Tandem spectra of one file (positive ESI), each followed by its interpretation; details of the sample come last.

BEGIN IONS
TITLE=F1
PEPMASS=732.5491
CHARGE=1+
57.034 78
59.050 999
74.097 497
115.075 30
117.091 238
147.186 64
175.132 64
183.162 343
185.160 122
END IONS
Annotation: Ion formula C36H78NO13+; adduct and structure open. Class: Organooxygen compounds. Retention time: 563 s.
Peak formulas, by exact mass: 57.034 = C3H5O+ | 59.050 = C3H7O+ | 117.091 = C6H13O2+

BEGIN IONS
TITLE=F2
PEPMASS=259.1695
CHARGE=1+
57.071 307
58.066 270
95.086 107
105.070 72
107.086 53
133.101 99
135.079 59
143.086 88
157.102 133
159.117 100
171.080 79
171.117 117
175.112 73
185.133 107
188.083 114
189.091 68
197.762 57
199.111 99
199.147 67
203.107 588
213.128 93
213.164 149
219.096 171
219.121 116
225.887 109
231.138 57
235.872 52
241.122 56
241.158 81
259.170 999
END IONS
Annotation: Ion formula C17H23O2+; adduct and structure open. Retention time: 563 s.
Peak formulas, by exact mass: 57.071 = C4H9+ | 95.086 = C7H11+ | 105.070 = C8H9+ | 107.086 = C8H11+ | 133.101 = C10H13+ | 143.086 = C11H11+ | 157.102 = C12H13+ | 159.117 = C12H15+ | 171.080 = C12H11O+ (loss of C5H12O) | 171.117 = C13H15+ (loss of C4H8O2) | 175.112 = C12H15O+ (loss of C5H8O) | 185.133 = C14H17+ (loss of C3H6O2) | 188.083 = C12H12O2+• | 203.107 = C13H15O2+ (loss of C4H8) | 213.128 = C15H17O+ (loss of C2H6O) | 213.164 = C16H21+ (loss of CH2O2) | 231.138 = C15H19O2+ (loss of C2H4) | 259.170 = C17H23O2+ (precursor)

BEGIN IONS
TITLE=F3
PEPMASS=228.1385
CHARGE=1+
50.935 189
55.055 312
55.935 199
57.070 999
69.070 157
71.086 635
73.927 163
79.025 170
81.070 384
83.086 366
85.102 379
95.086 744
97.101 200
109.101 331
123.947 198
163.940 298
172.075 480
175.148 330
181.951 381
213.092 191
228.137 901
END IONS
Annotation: Ion formula C15H18NO+; adduct and structure open. Retention time: 566 s.
Peak formulas, by exact mass: 55.055 = C4H7+ | 57.070 = C4H9+ | 69.070 = C5H9+ | 71.086 = C5H11+ | 81.070 = C6H9+ | 83.086 = C6H11+ | 85.102 = C6H13+ | 95.086 = C7H11+ | 97.101 = C7H13+ | 109.101 = C8H13+ | 228.137 = C15H18NO+ (precursor)

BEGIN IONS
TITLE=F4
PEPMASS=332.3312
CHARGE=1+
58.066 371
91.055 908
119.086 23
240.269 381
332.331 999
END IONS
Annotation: Ion formula C23H42N+; adduct and structure open. Class: Benzene and substituted derivatives. Retention time: 570 s.
Peak formulas, by exact mass: 58.066 = C3H8N+ | 91.055 = C7H7+ | 240.269 = C16H34N+ (loss of C7H8) | 332.331 = C23H42N+ (precursor)

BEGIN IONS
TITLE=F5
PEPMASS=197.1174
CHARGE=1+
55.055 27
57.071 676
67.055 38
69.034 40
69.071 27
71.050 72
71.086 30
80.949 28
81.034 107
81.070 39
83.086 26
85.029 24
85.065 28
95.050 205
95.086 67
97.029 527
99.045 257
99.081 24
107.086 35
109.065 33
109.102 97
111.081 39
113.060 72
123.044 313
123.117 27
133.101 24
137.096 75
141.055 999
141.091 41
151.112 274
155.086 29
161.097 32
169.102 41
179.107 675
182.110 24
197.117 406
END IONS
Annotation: Ion formula C11H17O3+; adduct and structure open. Retention time: 570 s.
Peak formulas, by exact mass: 57.071 = C4H9+ | 71.050 = C4H7O+ | 81.034 = C5H5O+ | 95.050 = C6H7O+ | 95.086 = C7H11+ | 97.029 = C5H5O2+ | 99.045 = C5H7O2+ (loss of C6H10O) | 109.102 = C8H13+ (loss of C3H4O3) | 113.060 = C6H9O2+ (loss of C5H8O) | 123.044 = C7H7O2+ (loss of C4H10O) | 137.096 = C9H13O+ (loss of C2H4O2) | 141.055 = C7H9O3+ (loss of C4H8) | 141.091 = C8H13O2+ (loss of C3H4O) | 151.112 = C10H15O+ (loss of CH2O2) | 179.107 = C11H15O2+ (loss of H2O) | 197.117 = C11H17O3+ (precursor)

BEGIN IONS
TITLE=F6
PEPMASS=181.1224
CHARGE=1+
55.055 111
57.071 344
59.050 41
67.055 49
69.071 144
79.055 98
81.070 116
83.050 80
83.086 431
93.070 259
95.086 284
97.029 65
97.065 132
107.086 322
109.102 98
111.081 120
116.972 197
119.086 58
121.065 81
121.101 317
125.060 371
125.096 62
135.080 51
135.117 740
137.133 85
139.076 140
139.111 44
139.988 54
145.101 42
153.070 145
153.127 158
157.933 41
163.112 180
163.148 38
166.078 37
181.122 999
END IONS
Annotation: Ion C11H17O2+, likely [M+H]+ of C11H16O2; structure open. Retention time: 571 s.
Peak formulas, by exact mass: 55.055 = C4H7+ | 57.071 = C4H9+ | 59.050 = C3H7O+ | 67.055 = C5H7+ | 69.071 = C5H9+ | 79.055 = C6H7+ | 81.070 = C6H9+ | 83.050 = C5H7O+ (loss of C6H10O) | 83.086 = C6H11+ (loss of C5H6O2) | 93.070 = C7H9+ (loss of C4H8O2) | 95.086 = C7H11+ (loss of C4H6O2) | 97.029 = C5H5O2+ (loss of C6H12) | 97.065 = C6H9O+ (loss of C5H8O) | 107.086 = C8H11+ (loss of C3H6O2) | 109.102 = C8H13+ (loss of C3H4O2) | 111.081 = C7H11O+ (loss of C4H6O) | 119.086 = C9H11+ (loss of C2H6O2) | 121.065 = C8H9O+ (loss of C3H8O) | 121.101 = C9H13+ (loss of C2H4O2) | 125.060 = C7H9O2+ (loss of C4H8) | 125.096 = C8H13O+ (loss of C3H4O) | 135.080 = C9H11O+ (loss of C2H6O) | 135.117 = C10H15+ (loss of CH2O2) | 137.133 = C10H17+ (loss of CO2) | 139.076 = C8H11O2+ (loss of C3H6) | 139.111 = C9H15O+ (loss of C2H2O) | 145.101 = C11H13+ (loss of 2 H2O) | 153.127 = C10H17O+ (loss of CO) | 163.112 = C11H15O+ (loss of H2O) | 181.122 = C11H17O2+ (precursor)

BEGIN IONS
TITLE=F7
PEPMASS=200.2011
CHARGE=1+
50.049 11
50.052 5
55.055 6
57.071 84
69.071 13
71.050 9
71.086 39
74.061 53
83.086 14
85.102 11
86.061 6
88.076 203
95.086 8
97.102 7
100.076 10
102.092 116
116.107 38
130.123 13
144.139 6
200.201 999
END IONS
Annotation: Ion formula C12H26NO+; adduct and structure open. Class: Fatty Acyls. Retention time: 579 s.
Peak formulas, by exact mass: 57.071 = C4H9+ | 69.071 = C5H9+ | 71.050 = C4H7O+ | 71.086 = C5H11+ | 74.061 = C3H8NO+ | 83.086 = C6H11+ | 85.102 = C6H13+ | 88.076 = C4H10NO+ | 100.076 = C5H10NO+ | 102.092 = C5H12NO+ (loss of C7H14) | 116.107 = C6H14NO+ (loss of C6H12) | 130.123 = C7H16NO+ (loss of C5H10) | 200.201 = C12H26NO+ (precursor)

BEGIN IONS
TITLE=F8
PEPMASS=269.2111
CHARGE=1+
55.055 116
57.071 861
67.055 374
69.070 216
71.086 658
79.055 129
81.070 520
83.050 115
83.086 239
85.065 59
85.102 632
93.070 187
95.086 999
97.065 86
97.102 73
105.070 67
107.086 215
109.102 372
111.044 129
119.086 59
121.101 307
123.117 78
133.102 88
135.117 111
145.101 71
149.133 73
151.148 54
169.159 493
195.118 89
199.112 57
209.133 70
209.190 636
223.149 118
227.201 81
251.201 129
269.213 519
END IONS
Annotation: Level 3: related to the [M+H-H2O]+ ion of 8-hydroxy-8-(3-octyloxiran-2-yl)octanoic acid, CCCCCCCCC1OC1C(O)CCCCCCC(=O)O, with -C2H4 (-28.0313 Da). (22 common, 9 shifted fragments) That gives C16H29O3+. The scaffold is a hypothesis. Retention time: 581 s.
Peak formulas, by exact mass: 55.055 = C4H7+ | 57.071 = C4H9+ | 67.055 = C5H7+ | 69.070 = C5H9+ | 71.086 = C5H11+ | 79.055 = C6H7+ | 81.070 = C6H9+ | 83.050 = C5H7O+ | 83.086 = C6H11+ | 85.065 = C5H9O+ | 85.102 = C6H13+ | 93.070 = C7H9+ | 95.086 = C7H11+ | 97.065 = C6H9O+ | 97.102 = C7H13+ | 105.070 = C8H9+ | 107.086 = C8H11+ | 109.102 = C8H13+ | 119.086 = C9H11+ | 121.101 = C9H13+ | 123.117 = C9H15+ | 133.102 = C10H13+ | 135.117 = C10H15+ | 145.101 = C11H13+ | 149.133 = C11H17+ | 151.148 = C11H19+ | 251.201 = C16H27O2+ (loss of H2O) | 269.213 = C16H29O3+ (precursor)

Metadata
Source given for the study: environmental samples
Acquired on: Q Exactive HF
Preparation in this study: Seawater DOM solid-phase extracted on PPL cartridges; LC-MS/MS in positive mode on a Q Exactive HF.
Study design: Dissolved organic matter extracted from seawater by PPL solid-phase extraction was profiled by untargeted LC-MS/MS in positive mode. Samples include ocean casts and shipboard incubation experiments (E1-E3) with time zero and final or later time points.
Method: LC-MS/MS positive mode, Q Exactive HF
Material: seawater dissolved organic matter
Extract: PPL solid-phase extraction
Setting: incubation experiment E1
Project: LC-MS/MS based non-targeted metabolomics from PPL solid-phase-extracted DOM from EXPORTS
Keywords: DOM, LC-MS/MS
